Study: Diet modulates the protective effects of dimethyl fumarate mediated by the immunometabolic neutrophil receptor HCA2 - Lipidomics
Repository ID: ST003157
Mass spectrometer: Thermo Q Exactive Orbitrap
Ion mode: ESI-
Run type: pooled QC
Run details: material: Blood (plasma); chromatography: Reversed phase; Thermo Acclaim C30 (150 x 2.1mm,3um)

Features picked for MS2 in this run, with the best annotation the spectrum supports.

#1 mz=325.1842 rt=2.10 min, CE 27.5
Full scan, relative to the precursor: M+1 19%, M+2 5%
91.9726, 1; 91.9776, 1; 190.9010, 1; 197.0275, 1 (C9H9O3S-); 325.1843, 100 (precursor)
What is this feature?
C18H29O3S-; most likely C18H30O3S as [M-H]-. No structure assigned. Likely class: Benzene and substituted derivatives. Estimated probability 0.96.
Candidates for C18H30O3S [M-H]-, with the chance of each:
2-dodecylbenzenesulfonic acid, CCCCCCCCCCCCc1ccccc1S(=O)(=O)O: 0.21
4-dodecan-3-ylbenzenesulfonic acid, CCCCCCCCCC(CC)c1ccc(S(=O)(=O)O)cc1: 0.09
4-(2-methylundecan-2-yl)benzenesulfonic acid, CCCCCCCCCC(C)(C)c1ccc(S(=O)(=O)O)cc1: 0.07
4-dodecan-5-ylbenzenesulfonic acid, CCCCCCCC(CCCC)c1ccc(S(=O)(=O)O)cc1: 0.07
4-(2,4,4,6,6-pentamethylheptan-2-yl)benzenesulfonic acid, CC(C)(C)CC(C)(C)CC(C)(C)c1ccc(S(=O)(=O)O)cc1: 0.06
something else: 0.50

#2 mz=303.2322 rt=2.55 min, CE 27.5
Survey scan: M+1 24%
59.0138, 7 (C2H3O2-); 79.8701, 3; 91.9724, 5; 91.9773, 7; 205.1975, 5 (C15H25-); 227.2228, 3; 259.2433, 10 (C19H31-); 303.2327, 100 (precursor)
What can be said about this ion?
[M-H]- of FA 20:4, C20H32O2. Estimated probability 0.93.

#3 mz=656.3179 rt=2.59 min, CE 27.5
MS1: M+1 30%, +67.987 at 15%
58.9446, 24; 77.9876, 25; 91.9761, 100; 112.9874, 47 (C4HO4-); 195.0775, 34; 573.4193, 31
Annotation?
Ion formula C30H52NNaO11P-; adduct and structure open. This ion alone may not settle the call. Estimated probability 0.96.

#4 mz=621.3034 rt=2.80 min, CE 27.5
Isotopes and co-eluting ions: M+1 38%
56.9346, 8; 91.9766, 13; 152.9970, 44 (C3H6O5P-); 170.9849, 10 (C6H4O4P-); 241.0126, 48 (C6H10O8P-); 305.2503, 100 (C20H33O2-); 315.0498, 29; 388.0595, 12; 617.9380, 13; 621.3020, 52 (precursor)
Identity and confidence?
lysophosphatidylinositol; LPI 20:3; C29H51O12P; [M-H]-.

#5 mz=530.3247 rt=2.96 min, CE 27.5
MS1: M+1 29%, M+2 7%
224.0698, 10 (C7H15NO5P-); 242.0806, 3; 305.2487, 100 (C20H33O2-); 530.3252, 5 (precursor)
Best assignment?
Ion formula C27H49NO7P-; adduct and structure open. Likely class: Glycerophospholipids. Estimated probability 0.96.

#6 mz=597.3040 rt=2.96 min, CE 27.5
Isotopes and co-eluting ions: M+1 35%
51.0230, 9 (C4H3-); 88.9544, 12; 91.9740, 16; 92.9826, 12 (CHO5-); 152.9969, 53 (C3H6O5P-); 193.2381, 14; 241.0127, 58 (C6H10O8P-); 281.2478, 100 (C18H33O2-); 315.0495, 16; 597.3065, 92 (precursor)
Best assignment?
lysophosphatidylinositol; LPI 18:1; C27H51O12P; [M-H]-. Double-bond position and branching are not determined.

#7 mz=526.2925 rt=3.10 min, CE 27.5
82.9998, 22; 85.1206, 23; 91.9716, 28; 91.9768, 81; 93.8839, 28; 196.0392, 52; 255.2335, 89 (C16H31O2-); 285.2586, 84; 329.2485, 100
Identity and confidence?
Ion formula C25H46NNaO7P-; adduct and structure open. Likely class: Glycerophospholipids. This ion alone may not settle the call. Estimated probability 0.94.

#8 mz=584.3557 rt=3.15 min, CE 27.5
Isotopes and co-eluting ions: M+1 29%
89.0251, 100 (C3H5O3-); 91.9736, 7; 255.2333, 15 (C16H31O2-); 329.2488, 3; 480.3106, 6 (C23H47NO7P-)
What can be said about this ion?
Ion formula C27H55NO10P-; adduct and structure open. This ion alone may not settle the call. Estimated probability 0.96.

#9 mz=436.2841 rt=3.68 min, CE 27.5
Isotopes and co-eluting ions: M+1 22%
51.0442, 6; 52.9024, 5; 58.0367, 6; 78.9595, 12 (O3P-); 91.9726, 11; 91.9775, 16; 140.0134, 24; 185.0225, 7 (C4H10O6P-); 196.0388, 49 (C5H11NO5P-); 239.2383, 18 (C16H31O-); 411.0511, 8; 436.2832, 100 (precursor)
Identity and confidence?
Ion formula C21H43NO6P-; adduct and structure open. Likely class: Glycerophospholipids. Estimated probability 0.99.

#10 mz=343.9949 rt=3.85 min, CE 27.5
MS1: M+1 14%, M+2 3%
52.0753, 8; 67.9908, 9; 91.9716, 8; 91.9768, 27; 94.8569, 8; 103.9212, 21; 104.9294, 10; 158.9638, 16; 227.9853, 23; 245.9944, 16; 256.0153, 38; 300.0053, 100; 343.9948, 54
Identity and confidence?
Not annotated.

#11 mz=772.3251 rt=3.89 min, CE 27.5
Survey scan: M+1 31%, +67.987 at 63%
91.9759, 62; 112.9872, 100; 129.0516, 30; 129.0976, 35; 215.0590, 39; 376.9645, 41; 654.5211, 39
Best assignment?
Unassigned.

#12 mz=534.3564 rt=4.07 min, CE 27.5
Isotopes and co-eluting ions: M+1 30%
91.9728, 4; 91.9790, 2; 224.0702, 9 (C7H15NO5P-); 309.2801, 100 (C20H37O2-); 534.3569, 6 (precursor)
Annotation?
Ion formula C27H53NO7P-; adduct and structure open. Estimated probability 0.94.

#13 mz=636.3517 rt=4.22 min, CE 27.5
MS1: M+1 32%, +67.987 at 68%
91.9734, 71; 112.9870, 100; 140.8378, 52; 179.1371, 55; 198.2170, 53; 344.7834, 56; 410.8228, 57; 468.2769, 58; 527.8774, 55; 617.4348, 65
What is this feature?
Not annotated.

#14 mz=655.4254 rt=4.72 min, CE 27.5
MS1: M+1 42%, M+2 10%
51.0462, 5; 59.0137, 67 (C2H3O2-); 91.9755, 23; 96.9789, 5; 142.8768, 7; 177.0771, 8 (C7H13O5-); 205.1604, 13 (C14H21O-); 259.1724, 7 (C17H23O2-); 277.1811, 100 (C17H25O3-); 347.2223, 75 (C21H31O4-); 395.2458, 14 (C22H35O6-); 437.2539, 93 (C24H37O7-); 655.4207, 65 (precursor)
What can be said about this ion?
C39H59O8-; most likely C39H60O8 as [M-H]-. No structure assigned. Likely class: Benzene and substituted derivatives. Estimated probability 0.97.
Candidates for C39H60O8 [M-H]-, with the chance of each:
CC(C)(C)c1cc(CCC(=O)OCC(CO)(CO)COC(=O)CCc2cc(C(C)(C)C)c(O)c(C(C)(C)C)c2)cc(C(C)(C)C)c1O: 0.57
something else: 0.43

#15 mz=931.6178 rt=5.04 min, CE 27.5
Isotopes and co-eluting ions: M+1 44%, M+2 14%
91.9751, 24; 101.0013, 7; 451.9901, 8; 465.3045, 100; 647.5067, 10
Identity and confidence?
Ion formula C54H91O8S2-; adduct and structure open. Likely class: Steroids and steroid derivatives. This ion alone may not settle the call. Estimated probability 0.96.

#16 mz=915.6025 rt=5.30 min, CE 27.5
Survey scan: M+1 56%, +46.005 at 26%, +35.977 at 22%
76.9113, 4; 91.9732, 10; 91.9783, 5; 205.1602, 20 (C14H21O-); 216.2108, 5; 277.1810, 100 (C17H25O3-); 389.2341, 64 (C23H33O5-); 437.2531, 12; 461.3109, 5; 479.2666, 36 (C26H39O8-); 557.4832, 7 (C33H65O6-); 607.4013, 81 (C38H55O6-); 655.4257, 15 (C39H59O8-); 697.4318, 54 (C41H61O9-); 915.5983, 39 (precursor)
Which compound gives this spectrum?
C56H83O10-; most likely C56H84O10 as [M-H]-. No structure assigned. Likely class: Benzene and substituted derivatives. Estimated probability 0.96.
Candidates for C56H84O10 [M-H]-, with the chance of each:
CC(C)(C)c1cc(CCC(=O)OCC(CO)(COC(=O)CCc2cc(C(C)(C)C)c(O)c(C(C)(C)C)c2)COC(=O)CCc2cc(C(C)(C)C)c(O)c(C(C)(C)C)c2)cc(C(C)(C)C)c1O: 0.56
something else: 0.44

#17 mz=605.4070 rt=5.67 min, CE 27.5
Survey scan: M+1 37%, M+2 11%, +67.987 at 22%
52.0354, 3; 57.0344, 5 (C3H5O-); 59.0137, 20 (C2H3O2-); 71.0140, 11 (C3H3O2-); 72.9930, 4; 75.0089, 24 (C2H3O3-); 85.0300, 36 (C4H5O2-); 87.0094, 9 (C3H3O3-); 89.0251, 7 (C3H5O3-); 91.9723, 4; 91.9773, 10; 95.0147, 15 (C5H3O2-); 99.0096, 20 (C4H3O3-); 103.0050, 5 (C3H3O4-); 113.0259, 100 (C5H5O3-); 115.0049, 7 (C4H3O4-); 117.0207, 12 (C4H5O4-); 129.0210, 9 (C5H5O4-); 163.0778, 34 (C10H11O2-); 175.0258, 25 (C6H7O6-); 177.2168, 4; 188.7997, 4; 348.9565, 4; 429.3736, 30 (C29H49O2-); 453.2299, 5; 521.4260, 5 (C32H57O5-); 605.4077, 66 (precursor)
Annotation?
Ion formula C35H57O8-; adduct and structure open. Estimated probability 1.00.

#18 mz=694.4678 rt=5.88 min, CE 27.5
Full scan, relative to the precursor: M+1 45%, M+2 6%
85.9438, 8; 91.9732, 17; 168.0448, 10; 171.1396, 20 (C10H19O2-); 199.1711, 100 (C12H23O2-); 224.7549, 8; 227.2018, 54 (C14H27O2-); 249.2396, 8; 490.1052, 9; 543.4419, 10
Identity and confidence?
C35H69NO10P-; most likely C34H68NO8P as [M+HCOO]-. No structure assigned. Likely class: Glycerophospholipids. Estimated probability 0.94.
